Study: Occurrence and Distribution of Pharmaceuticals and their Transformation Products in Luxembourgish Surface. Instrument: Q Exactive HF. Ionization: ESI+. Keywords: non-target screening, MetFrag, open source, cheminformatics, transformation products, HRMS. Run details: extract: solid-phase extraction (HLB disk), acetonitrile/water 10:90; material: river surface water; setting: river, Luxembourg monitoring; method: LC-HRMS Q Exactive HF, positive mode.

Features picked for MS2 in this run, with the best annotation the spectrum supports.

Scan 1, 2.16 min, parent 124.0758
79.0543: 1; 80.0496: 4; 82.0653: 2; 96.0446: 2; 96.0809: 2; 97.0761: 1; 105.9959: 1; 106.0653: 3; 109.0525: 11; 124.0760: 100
Ion C7H10NO+, likely [M+H]+ of C7H9NO; structure open.
Assigned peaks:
- 79.0543 = C6H7+ loss of CH3NO
- 80.0496 = C5H6N+ loss of C2H4O
- 82.0653 = C5H8N+ loss of C2H2O
- 96.0446 = C5H6NO+ loss of C2H4
- 96.0809 = C6H10N+ loss of CO
- 106.0653 = C7H8N+ loss of H2O
- 109.0525 = C6H7NO+•
- 124.0760 = precursor
Chance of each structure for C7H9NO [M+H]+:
- 2-ethylpyridin-3-ol, CCc1ncccc1O (0.06)
- 5-ethylpyridin-3-ol, CCc1cncc(O)c1 (0.04)
- something else (0.90)

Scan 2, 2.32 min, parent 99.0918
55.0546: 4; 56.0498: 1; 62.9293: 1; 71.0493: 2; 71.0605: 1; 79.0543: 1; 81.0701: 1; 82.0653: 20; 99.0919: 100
Ion C5H11N2+, likely [M+H]+ of C5H10N2; structure open.
Assigned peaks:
- 55.0546 = C4H7+ loss of CH4N2
- 82.0653 = C5H8N+ loss of NH3
- 99.0919 = precursor
Chance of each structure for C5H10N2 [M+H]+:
- 5-aminopentanenitrile, N#CCCCCN (0.24)
- something else (0.76)

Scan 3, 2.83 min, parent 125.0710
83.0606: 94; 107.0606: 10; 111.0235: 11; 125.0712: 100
Ion C6H9N2O+, likely [M+H]+ of C6H8N2O; structure open.
Assigned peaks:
- 83.0606 = C4H7N2+ loss of C2H2O
- 107.0606 = C6H7N2+ loss of H2O
- 125.0712 = precursor
Chance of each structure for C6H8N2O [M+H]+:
- 1-(1-methylimidazol-2-yl)ethanone, CC(=O)c1nccn1C (0.06)
- 1-(1,4-dihydropyrazin-2-yl)ethanone, CC(=O)C1=CNC=CN1 (0.03)
- 1-(4-methyl-4H-pyrazol-3-yl)ethanone, CC(=O)C1=NN=CC1C (0.03)
- something else (0.88)

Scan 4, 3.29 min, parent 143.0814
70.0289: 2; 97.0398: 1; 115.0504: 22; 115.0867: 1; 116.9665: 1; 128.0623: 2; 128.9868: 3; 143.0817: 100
Composition C6H11N2O2+; not identified further.
Assigned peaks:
- 70.0289 = C3H4NO+ loss of C3H7NO
- 97.0398 = C4H5N2O+ loss of C2H6O
- 115.0504 = C4H7N2O2+ loss of C2H4
- 115.0867 = C5H11N2O+ loss of CO
- 143.0817 = precursor
Chance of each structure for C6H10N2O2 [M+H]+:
- 1-ethylpiperazine-2,3-dione, CCN1CCNC(=O)C1=O (0.22)
- something else (0.78)

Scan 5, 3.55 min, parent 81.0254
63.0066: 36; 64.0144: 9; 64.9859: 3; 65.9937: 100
No annotation.

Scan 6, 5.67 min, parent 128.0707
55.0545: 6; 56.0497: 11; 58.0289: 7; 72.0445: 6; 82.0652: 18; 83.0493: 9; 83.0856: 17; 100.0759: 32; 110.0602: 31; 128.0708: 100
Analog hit: 4-Hydroxy-2,5-Dimethylfuran-3(2h)-One | CC1=C(O)C(=O)C(C)O1 | [M+H]+ | delta -0.9840 | +HN -O. Ion C6H10NO2+, neutral C6H9NO2. The link is tentative.
Assigned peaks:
- 55.0545 = C4H7+ loss of C2H3NO2
- 56.0497 = C3H6N+ loss of C3H4O2
- 82.0652 = C5H8N+ loss of CH2O2
- 83.0493 = C5H7O+ loss of CH3NO
- 100.0759 = C5H10NO+ loss of CO
- 110.0602 = C6H8NO+ loss of H2O
- 128.0708 = precursor

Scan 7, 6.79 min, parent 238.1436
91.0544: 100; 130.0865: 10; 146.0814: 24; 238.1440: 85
Composition C13H20NO3+; not identified further.
Assigned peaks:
- 91.0544 = C7H7+
- 130.0865 = C6H12NO2+
- 146.0814 = C6H12NO3+ loss of C7H8
- 238.1440 = precursor

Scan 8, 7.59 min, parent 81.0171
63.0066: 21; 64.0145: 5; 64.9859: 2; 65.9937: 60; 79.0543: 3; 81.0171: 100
No confident match or formula.

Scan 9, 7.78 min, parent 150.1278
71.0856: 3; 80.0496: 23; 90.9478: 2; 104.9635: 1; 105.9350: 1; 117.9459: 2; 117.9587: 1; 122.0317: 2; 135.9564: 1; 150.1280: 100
Composition C10H16N+; not identified further.
Assigned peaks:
- 71.0856 = C5H11+ loss of C5H5N
- 80.0496 = C5H6N+ loss of C5H10
- 150.1280 = precursor
Chance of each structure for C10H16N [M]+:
- 1-pentylpyridin-1-ium, CCCCC[n+]1ccccc1 (0.16)
- 1-(3-methylbutyl)pyridin-1-ium, CC(C)CC[n+]1ccccc1 (0.11)
- 1-(2-methylbutyl)pyridin-1-ium, CCC(C)C[n+]1ccccc1 (0.04)
- something else (0.69)

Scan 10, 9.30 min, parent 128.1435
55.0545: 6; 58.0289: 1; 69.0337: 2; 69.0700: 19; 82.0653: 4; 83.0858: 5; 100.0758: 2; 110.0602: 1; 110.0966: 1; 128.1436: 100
Composition C8H18N+; not identified further.
Assigned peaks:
- 55.0545 = C4H7+ loss of C4H11N
- 69.0700 = C5H9+ loss of C3H9N
- 83.0858 = C6H11+ loss of C2H7N
- 128.1436 = precursor

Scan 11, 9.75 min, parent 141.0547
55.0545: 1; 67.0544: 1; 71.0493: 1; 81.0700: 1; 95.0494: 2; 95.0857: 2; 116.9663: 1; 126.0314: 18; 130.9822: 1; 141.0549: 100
Ion C7H9O3+, likely [M+H]+ of C7H8O3; structure open.
Assigned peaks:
- 55.0545 = C4H7+ loss of C3H2O3
- 67.0544 = C5H7+ loss of C2H2O3
- 95.0494 = C6H7O+ loss of CH2O2
- 126.0314 = C6H6O3+•
- 141.0549 = precursor
Chance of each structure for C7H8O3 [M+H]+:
- Ethyl maltol, CCc1occc(=O)c1O (0.38)
- 3-ethyl-5-hydroxypyran-4-one, CCc1cocc(O)c1=O (0.09)
- 2,6-dihydroxy-4-methylcyclohexa-2,5-dien-1-one, CC1C=C(O)C(=O)C(O)=C1 (0.05)
- 3-Methoxycatechol, COc1cccc(O)c1O (0.04)
- something else (0.44)

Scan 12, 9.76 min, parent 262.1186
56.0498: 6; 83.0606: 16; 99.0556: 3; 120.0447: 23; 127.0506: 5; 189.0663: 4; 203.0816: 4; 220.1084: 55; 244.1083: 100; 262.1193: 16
Ion C13H16N3O3+, likely [M+H]+ of C13H15N3O3; structure open. Class: Azoles.
Assigned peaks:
- 56.0498 = C3H6N+
- 83.0606 = C4H7N2+
- 120.0447 = C7H6NO+
- 127.0506 = C5H7N2O2+
- 189.0663 = C10H9N2O2+ loss of C3H7NO
- 220.1084 = C11H14N3O2+ loss of C2H2O
- 244.1083 = C13H14N3O2+ loss of H2O
- 262.1193 = precursor
Chance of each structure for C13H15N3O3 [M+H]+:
- CC(=O)Nc1c(C)n(C)n(-c2cccc(O)c2)c1=O (in silico) (0.12)
- CC(=O)Nc1c(C)n(C)n(-c2ccccc2O)c1=O (in silico) (0.05)
- something else (0.83)

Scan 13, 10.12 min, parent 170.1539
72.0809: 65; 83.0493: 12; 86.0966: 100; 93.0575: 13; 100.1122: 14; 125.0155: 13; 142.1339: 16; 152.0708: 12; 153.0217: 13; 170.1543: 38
Composition C10H20NO+; not identified further.
Assigned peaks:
- 72.0809 = C4H10N+ loss of C6H10O
- 83.0493 = C5H7O+ loss of C5H13N
- 86.0966 = C5H12N+ loss of C5H8O
- 100.1122 = C6H14N+ loss of C4H6O
- 170.1543 = precursor
Chance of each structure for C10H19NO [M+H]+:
- CC=C(C)C(=O)NCC(C)CC (in silico) (0.05)
- 3-methyl-N-(3-methylbutyl)but-2-enamide, CC(C)=CC(=O)NCCC(C)C (0.04)
- CCC(C)CNC(=O)C=C(C)C (in silico) (0.04)
- something else (0.87)

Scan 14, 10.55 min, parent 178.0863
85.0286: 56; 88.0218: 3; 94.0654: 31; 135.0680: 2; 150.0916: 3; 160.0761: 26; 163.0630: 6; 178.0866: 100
Composition C10H12NO2+; not identified further.
Assigned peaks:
- 85.0286 = C4H5O2+ loss of C6H7N
- 94.0654 = C6H8N+ loss of C4H4O2
- 150.0916 = C9H12NO+ loss of CO
- 160.0761 = C10H10NO+ loss of H2O
- 163.0630 = C9H9NO2+•
- 178.0866 = precursor

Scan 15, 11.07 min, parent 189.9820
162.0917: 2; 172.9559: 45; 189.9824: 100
Composition C7H6Cl2NO+; not identified further. Class: Benzene and substituted derivatives.
Assigned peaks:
- 172.9559 = C7H3Cl2O+ loss of NH3
- 189.9824 = precursor

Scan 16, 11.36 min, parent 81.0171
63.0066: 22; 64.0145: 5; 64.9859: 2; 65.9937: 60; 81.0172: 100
No annotation.

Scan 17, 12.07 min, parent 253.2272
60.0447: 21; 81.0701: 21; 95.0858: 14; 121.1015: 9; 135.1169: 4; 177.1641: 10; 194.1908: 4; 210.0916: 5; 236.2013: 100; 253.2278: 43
Composition C15H29N2O+; not identified further.
Assigned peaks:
- 60.0447 = C2H6NO+
- 81.0701 = C6H9+
- 95.0858 = C7H11+
- 121.1015 = C9H13+
- 135.1169 = C10H15+
- 177.1641 = C13H21+ loss of C2H8N2O
- 236.2013 = C15H26NO+ loss of NH3
- 253.2278 = precursor

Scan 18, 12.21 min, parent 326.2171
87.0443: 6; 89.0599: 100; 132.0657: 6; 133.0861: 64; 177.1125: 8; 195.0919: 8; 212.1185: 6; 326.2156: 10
Ion C14H32NO7+, likely [M+NH4]+ of C14H28O7; structure open.
Assigned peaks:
- 87.0443 = C4H7O2+
- 89.0599 = C4H9O2+
- 133.0861 = C6H13O3+
- 177.1125 = C8H17O4+
- 326.2156 = precursor
Chance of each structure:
- 21-Crown-7, C1COCCOCCOCCOCCOCCOCCO1 as [M+NH4]+ (0.45)
- C=COCCOCCOCCOCCOCCOCCO as [M+NH4]+ (0.12)
- 2-methyl-1,3,6,9,12,15,18-heptaoxacycloicosane, CC1OCCOCCOCCOCCOCCOCCO1 as [M+NH4]+ (0.07)
- NCCOCCOCCOCCOCCOCCOCCO as [M+H]+ (0.03)
- something else (0.33)

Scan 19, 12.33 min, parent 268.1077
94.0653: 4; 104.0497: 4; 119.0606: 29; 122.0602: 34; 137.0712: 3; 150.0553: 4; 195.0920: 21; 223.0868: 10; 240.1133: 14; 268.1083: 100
Best formula C15H13N3O2 as [M+H]+; not identified further.
Assigned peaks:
- 94.0653 = C6H8N+
- 104.0497 = C7H6N+
- 119.0606 = C7H7N2+
- 122.0602 = C7H8NO+
- 137.0712 = C7H9N2O+
- 150.0553 = C8H8NO2+
- 195.0920 = C13H11N2+ loss of C2H3NO2
- 223.0868 = C14H11N2O+ loss of CH3NO
- 240.1133 = C14H14N3O+ loss of CO
- 268.1083 = precursor

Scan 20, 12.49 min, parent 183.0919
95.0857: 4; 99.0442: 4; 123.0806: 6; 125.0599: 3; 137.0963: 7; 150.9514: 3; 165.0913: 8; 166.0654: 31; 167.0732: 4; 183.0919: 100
Ion C12H11N2+, likely [M+H]+ of C12H10N2; structure open.
Assigned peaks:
- 166.0654 = C12H8N+ loss of NH3
- 167.0732 = C12H9N+•
- 183.0919 = precursor

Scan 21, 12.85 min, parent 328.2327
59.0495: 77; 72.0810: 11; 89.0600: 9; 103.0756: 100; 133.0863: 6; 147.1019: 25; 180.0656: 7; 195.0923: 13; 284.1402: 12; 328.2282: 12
Ion C14H34NO7+, likely [M+NH4]+ of C14H30O7; structure open. Class: Organooxygen compounds.
Assigned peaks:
- 59.0495 = C3H7O+
- 89.0600 = C4H9O2+
- 103.0756 = C5H11O2+
- 133.0863 = C6H13O3+
- 147.1019 = C7H15O3+
Chance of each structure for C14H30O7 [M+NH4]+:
- COCCOCCOCCOCCOCCOCCOC (0.47)
- something else (0.53)

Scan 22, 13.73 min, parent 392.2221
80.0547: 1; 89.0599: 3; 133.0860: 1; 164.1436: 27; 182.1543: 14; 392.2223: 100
Composition C25H30NO3+; not identified further. Class: Benzene and substituted derivatives.
Assigned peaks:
- 164.1436 = C11H18N+
- 182.1543 = C11H20NO+
- 392.2223 = precursor

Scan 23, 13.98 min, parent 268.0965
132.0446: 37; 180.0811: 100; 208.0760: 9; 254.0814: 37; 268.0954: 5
Composition C16H14NO3+; not identified further.
Assigned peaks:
- 132.0446 = C8H6NO+
- 180.0811 = C13H10N+ loss of C3H4O3
- 208.0760 = C14H10NO+ loss of C2H4O2
- 254.0814 = C15H12NO3+ loss of CH2
- 268.0954 = precursor

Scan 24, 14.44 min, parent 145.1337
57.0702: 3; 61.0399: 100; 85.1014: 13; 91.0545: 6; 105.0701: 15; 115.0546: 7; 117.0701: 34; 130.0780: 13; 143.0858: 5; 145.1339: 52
Ion C7H17N2O+, likely [M+H]+ of C7H16N2O; structure open.
Assigned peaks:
- 85.1014 = C6H13+ loss of CH4N2O
- 145.1339 = precursor
Chance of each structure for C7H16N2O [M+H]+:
- N-hexyl-N-methylnitrous amide, CCCCCCN(C)N=O (0.10)
- something else (0.90)

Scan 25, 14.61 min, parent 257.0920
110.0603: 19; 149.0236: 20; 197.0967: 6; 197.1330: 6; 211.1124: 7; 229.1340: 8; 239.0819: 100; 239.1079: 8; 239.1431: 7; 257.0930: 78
Ion C14H13N2O3+, likely [M+H]+ of C14H12N2O3; structure open.
Assigned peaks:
- 110.0603 = C6H8NO+
- 149.0236 = C8H5O3+
- 239.0819 = C14H11N2O2+ loss of H2O
- 257.0930 = precursor

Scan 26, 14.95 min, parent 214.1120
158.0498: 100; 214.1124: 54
Ion C8H16N5S+, likely [M+H]+ of C8H15N5S; structure open.
Chance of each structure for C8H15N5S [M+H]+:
- CSc1nc(N)nc(NC(C)(C)C)n1 (0.40)
- Simetryn, CCNc1nc(NCC)nc(SC)n1 (0.10)
- something else (0.50)

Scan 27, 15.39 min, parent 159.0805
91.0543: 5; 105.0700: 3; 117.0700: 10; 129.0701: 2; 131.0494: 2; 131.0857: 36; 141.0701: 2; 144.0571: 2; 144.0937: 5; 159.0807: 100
Composition C11H11O+; not identified further.
Assigned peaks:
- 91.0543 = C7H7+ loss of C4H4O
- 105.0700 = C8H9+ loss of C3H2O
- 117.0700 = C9H9+ loss of C2H2O
- 129.0701 = C10H9+ loss of CH2O
- 131.0494 = C9H7O+ loss of C2H4
- 131.0857 = C10H11+ loss of CO
- 141.0701 = C11H9+ loss of H2O
- 159.0807 = precursor

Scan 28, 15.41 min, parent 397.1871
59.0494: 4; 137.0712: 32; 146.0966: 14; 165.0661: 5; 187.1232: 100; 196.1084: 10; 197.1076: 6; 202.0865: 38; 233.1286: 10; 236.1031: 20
Ion C21H25N4O4+, likely [M+H]+ of C21H24N4O4; structure open. Class: Carboxylic acids and derivatives.
Assigned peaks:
- 59.0494 = C3H7O+
- 137.0712 = C7H9N2O+
- 146.0966 = C10H12N+
- 165.0661 = C8H9N2O2+
- 187.1232 = C12H15N2+
- 196.1084 = C9H14N3O2+
- 197.1076 = C13H13N2+
- 202.0865 = C12H12NO2+
- 233.1286 = C13H17N2O2+
- 236.1031 = C11H14N3O3+

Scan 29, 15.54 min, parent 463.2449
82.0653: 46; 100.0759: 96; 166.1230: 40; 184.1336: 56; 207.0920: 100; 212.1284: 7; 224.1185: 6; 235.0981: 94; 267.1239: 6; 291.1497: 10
Ion C25H31N6O3+, likely [M+H]+ of C25H30N6O3; structure open.
Assigned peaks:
- 82.0653 = C5H8N+
- 100.0759 = C5H10NO+
- 166.1230 = C10H16NO+
- 184.1336 = C10H18NO2+
- 207.0920 = C14H11N2+
- 212.1284 = C11H18NO3+
- 224.1185 = C14H14N3+
- 235.0981 = C14H11N4+
- 267.1239 = C15H15N4O+
- 291.1497 = C19H19N2O+

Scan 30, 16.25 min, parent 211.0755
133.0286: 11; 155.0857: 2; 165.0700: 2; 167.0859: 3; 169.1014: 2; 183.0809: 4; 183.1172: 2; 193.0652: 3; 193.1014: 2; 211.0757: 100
Composition C14H11O2+; not identified further.
Assigned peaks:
- 133.0286 = C8H5O2+ loss of C6H6
- 155.0857 = C12H11+ loss of C2O2
- 165.0700 = C13H9+ loss of CH2O2
- 167.0859 = C13H11+ loss of CO2
- 183.0809 = C13H11O+ loss of CO
- 193.0652 = C14H9O+ loss of H2O
- 211.0757 = precursor
